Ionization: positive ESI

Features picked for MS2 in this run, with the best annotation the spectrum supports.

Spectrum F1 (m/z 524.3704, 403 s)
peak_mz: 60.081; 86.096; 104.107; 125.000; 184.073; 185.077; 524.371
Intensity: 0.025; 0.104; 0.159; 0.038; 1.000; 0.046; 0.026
annotation: -; C5H12N+; C5H14NO+; -; C5H15NO4P+; -; C26H55NO7P+ (precursor)
Call: [M+H]+ of LPC 18:0, C26H54NO7P (rule-based lipid annotation).

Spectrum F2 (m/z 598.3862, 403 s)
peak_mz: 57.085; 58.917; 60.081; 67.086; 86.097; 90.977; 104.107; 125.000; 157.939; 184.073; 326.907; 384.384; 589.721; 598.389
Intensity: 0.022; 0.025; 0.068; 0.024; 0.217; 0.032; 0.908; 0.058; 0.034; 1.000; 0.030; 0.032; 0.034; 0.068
annotation: -; -; C3H10N+; -; C5H12N+; -; C5H14NO+; C2H6O4P+; -; C5H15NO4P+; -; -; -; C32H57NO7P+ (precursor)
Call: LPC 24:5, C32H56NO7P, [M+H]+; lysophosphatidylcholine by its class-specific fragments. The chain is known only by its carbons and double bonds.

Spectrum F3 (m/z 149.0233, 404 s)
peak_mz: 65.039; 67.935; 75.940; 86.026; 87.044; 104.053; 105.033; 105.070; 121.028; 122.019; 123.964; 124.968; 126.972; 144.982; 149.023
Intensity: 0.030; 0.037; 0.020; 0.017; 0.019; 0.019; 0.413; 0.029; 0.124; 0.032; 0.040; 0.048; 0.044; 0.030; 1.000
annotation: C5H5+ (C3O3 lost); -; -; -; -; -; C7H5O+ (CO2 lost); -; C7H5O2+ (CO lost); -; -; -; -; -; C8H5O3+ (precursor)
Call: Composition C8H5O3+; not identified further.

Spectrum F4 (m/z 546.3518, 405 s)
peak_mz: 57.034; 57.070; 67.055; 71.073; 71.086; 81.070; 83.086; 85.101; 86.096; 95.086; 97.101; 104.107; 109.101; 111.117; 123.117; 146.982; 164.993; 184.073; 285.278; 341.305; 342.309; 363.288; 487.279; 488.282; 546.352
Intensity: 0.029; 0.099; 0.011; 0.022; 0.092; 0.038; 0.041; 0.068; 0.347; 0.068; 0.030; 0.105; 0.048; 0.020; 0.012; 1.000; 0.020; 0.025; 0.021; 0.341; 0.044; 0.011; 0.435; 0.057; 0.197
annotation: -; C4H9+; -; -; C5H11+; -; C6H11+; C6H13+; C5H12N+; C7H11+; -; C5H14NO+; C8H13+; -; -; C2H5NaO4P+; -; -; -; C21H41O3+; -; -; C23H45NaO7P+ (C3H9N lost); -; C26H54NNaO7P+ (precursor)
Call: Composition C26H54NNaO7P+; not identified further. Likely class: Glycerophospholipids.

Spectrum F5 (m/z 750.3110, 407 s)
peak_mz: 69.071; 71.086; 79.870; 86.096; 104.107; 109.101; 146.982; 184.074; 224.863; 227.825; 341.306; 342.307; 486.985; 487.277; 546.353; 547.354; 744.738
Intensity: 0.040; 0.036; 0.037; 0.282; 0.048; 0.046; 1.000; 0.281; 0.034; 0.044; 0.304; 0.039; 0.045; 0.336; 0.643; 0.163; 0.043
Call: Unknown.

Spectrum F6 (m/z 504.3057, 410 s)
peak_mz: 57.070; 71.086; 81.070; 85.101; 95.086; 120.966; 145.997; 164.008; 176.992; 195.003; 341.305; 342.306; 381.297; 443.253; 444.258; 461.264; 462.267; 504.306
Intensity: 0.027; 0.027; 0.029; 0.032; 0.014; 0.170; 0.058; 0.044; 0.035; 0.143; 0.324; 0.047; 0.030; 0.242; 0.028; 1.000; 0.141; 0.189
annotation: -; -; -; -; -; -; C2H6NNaO3P+; C2H8NNaO4P+; C3H7NaO5P+; C3H9NaO6P+; C21H41O3+ (C2H7NNaO4P lost); -; C21H42NaO4+ (C2H6NO3P lost); C21H41NaO6P+ (C2H7NO lost); -; C21H43NaO7P+ (C2H5N lost); -; C23H48NNaO7P+ (precursor)
Call: Lipid LPE 18:0 (C23H48NO7P, [M+Na]+), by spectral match.

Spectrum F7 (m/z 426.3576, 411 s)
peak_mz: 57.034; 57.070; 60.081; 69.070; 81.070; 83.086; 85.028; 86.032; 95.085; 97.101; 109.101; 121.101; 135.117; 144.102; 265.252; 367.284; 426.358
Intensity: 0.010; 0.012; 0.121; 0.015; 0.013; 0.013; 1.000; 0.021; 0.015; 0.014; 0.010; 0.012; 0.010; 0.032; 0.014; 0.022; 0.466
annotation: -; -; C3H10N+; -; -; -; C4H5O2+; -; -; -; -; -; -; -; -; -; C25H48NO4+ (precursor)
Call: Composition C25H48NO4+; not identified further. Likely class: Fatty Acyls.

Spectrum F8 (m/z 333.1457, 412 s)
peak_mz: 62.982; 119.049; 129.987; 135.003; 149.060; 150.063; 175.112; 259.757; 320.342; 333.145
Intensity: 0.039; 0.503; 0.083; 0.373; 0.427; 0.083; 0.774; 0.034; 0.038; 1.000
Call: Unknown.

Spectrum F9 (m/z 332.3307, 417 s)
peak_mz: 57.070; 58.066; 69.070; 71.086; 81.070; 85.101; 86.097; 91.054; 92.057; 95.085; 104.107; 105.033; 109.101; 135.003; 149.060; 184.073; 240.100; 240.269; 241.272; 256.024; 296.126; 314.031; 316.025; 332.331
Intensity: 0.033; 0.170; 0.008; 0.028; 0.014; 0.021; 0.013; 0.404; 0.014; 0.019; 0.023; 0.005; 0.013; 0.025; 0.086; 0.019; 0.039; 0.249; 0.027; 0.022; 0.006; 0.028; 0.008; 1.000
annotation: C4H9+; C3H8N+; -; C5H11+; -; C6H13+; -; C7H7+; -; C7H11+; -; -; -; -; -; -; -; C16H34N+ (C7H8 lost); -; -; -; -; -; C23H42N+ (precursor)
Call: Benzyl-dimethyl-tetradecylammonium, CCCCCCCCCCCCCC[N+](C)(C)Cc1ccccc1 or a close isomer (C23H42N, [M]+). Likely class: Benzene and substituted derivatives.
Candidates for C23H42N [M]+, with the chance of each: Benzyl-dimethyl-tetradecylammonium, CCCCCCCCCCCCCC[N+](C)(C)Cc1ccccc1, p=98% | other, p=2%

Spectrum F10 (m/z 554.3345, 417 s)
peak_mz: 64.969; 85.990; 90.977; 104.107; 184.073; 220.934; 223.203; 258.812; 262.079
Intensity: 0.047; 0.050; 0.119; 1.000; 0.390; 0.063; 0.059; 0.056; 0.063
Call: Not annotated.

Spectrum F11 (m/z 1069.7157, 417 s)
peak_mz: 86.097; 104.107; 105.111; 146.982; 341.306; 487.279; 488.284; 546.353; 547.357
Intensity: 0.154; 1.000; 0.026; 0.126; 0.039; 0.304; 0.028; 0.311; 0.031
annotation: C5H12N+; C5H14NO+; -; C2H5NaO4P+; -; -; -; -; -
Call: Composition C52H108N2NaO14P2+; not identified further. Likely class: Glycerophospholipids.

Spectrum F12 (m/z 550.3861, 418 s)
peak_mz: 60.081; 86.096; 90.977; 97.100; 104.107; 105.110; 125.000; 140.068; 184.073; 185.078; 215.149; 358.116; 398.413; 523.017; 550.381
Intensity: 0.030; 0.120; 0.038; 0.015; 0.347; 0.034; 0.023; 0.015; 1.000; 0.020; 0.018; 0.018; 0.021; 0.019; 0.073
annotation: -; C5H12N+; -; -; C5H14NO+; -; -; -; C5H15NO4P+; -; -; -; -; -; C28H57NO7P+ (precursor)
Call: Fragments are those of a lysophosphatidylcholine. Mass fits LPC 20:1, C28H56NO7P, as [M+H]+. The chain is known only by its carbons and double bonds.

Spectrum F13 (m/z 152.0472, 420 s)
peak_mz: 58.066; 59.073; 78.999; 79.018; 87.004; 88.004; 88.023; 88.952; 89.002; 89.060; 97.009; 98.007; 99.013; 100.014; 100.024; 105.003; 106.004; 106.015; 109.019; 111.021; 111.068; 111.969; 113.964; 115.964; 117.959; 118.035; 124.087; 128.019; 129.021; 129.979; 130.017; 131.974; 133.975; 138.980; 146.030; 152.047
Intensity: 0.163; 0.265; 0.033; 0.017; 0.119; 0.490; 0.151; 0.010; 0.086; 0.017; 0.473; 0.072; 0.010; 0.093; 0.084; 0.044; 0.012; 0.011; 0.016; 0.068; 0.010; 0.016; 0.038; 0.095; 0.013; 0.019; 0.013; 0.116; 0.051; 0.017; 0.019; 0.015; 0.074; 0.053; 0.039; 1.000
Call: Unknown.

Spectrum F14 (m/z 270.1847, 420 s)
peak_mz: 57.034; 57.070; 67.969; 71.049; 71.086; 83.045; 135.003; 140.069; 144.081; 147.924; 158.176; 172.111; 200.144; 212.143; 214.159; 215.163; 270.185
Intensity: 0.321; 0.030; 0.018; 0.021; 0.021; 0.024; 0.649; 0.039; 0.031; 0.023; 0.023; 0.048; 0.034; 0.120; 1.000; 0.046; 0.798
annotation: C3H5O+; -; -; -; -; -; -; -; -; -; -; C12H14N+ (C6H10O lost); -; C15H18N+ (C3H6O lost); C15H20N+ (C3H4O lost); -; C18H24NO+ (precursor)
Call: C18H24NO+; most likely C18H23NO as [M+H]+. No structure assigned.

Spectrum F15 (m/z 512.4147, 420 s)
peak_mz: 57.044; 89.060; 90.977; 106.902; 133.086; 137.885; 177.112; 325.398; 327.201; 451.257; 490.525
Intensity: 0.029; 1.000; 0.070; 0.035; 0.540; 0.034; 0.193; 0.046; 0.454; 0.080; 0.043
annotation: -; C4H9O2+; -; -; C6H13O3+; -; C8H17O4+; -; C14H31O8+ (C12H27N lost); -; -
Call: C26H58NO8+; most likely C26H54O8 as [M+NH4]+. No structure assigned. Likely class: Organooxygen compounds.
Candidates for C26H54O8 [M+NH4]+, with the chance of each: Dodecylheptaglycol, CCCCCCCCCCCCOCCOCCOCCOCCOCCOCCOCCO, p=30% | CCCCCCCCCCC(C)OCCOCCOCCOCCOCCOCCOCCO (in silico), p=5% | other, p=65%

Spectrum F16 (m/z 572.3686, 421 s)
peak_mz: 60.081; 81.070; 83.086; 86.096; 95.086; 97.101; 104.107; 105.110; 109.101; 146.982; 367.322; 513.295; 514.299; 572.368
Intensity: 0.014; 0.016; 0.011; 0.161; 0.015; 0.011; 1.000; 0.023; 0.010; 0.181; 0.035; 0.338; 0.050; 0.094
annotation: -; -; -; C5H12N+; -; -; C5H14NO+; -; -; C2H5NaO4P+; -; C25H47NaO7P+ (C3H9N lost); -; C28H56NNaO7P+ (precursor)
Call: Composition C28H56NNaO7P+; not identified further. Likely class: Glycerophospholipids.

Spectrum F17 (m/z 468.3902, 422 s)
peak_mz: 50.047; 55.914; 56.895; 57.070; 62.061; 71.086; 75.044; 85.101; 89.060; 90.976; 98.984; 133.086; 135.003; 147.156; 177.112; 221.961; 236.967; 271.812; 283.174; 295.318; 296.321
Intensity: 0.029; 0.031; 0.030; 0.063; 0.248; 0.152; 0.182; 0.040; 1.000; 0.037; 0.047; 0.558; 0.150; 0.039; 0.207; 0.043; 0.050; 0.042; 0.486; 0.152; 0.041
annotation: -; -; -; C4H9+; -; C5H11+; C3H7O2+; C6H13+; -; -; -; -; -; -; -; -; -; -; C12H27O7+ (C12H27N lost); -; -
Call: Composition C24H54NO7+; not identified further. Likely class: Organooxygen compounds.

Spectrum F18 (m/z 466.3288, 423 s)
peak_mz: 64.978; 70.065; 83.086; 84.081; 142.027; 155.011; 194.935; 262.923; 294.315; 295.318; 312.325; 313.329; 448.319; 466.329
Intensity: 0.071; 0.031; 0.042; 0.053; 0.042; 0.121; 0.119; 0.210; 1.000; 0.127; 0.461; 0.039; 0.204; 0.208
annotation: -; -; C6H11+; C5H10N+; C2H9NO4P+; C3H8O5P+; -; -; C20H40N+ (C3H9O6P lost); -; C20H42NO+ (C3H7O5P lost); -; C23H47NO5P+ (H2O lost); C23H49NO6P+ (precursor)
Call: C23H49NO6P+; most likely C23H48NO6P as [M+H]+. No structure assigned. Likely class: Glycerophospholipids.
Candidates for C23H48NO6P [M+H]+, with the chance of each: CCCCCCCCC=CCCCCCCCCNCCOP(=O)(O)OCC(O)CO (in silico), p=9% | other, p=91%
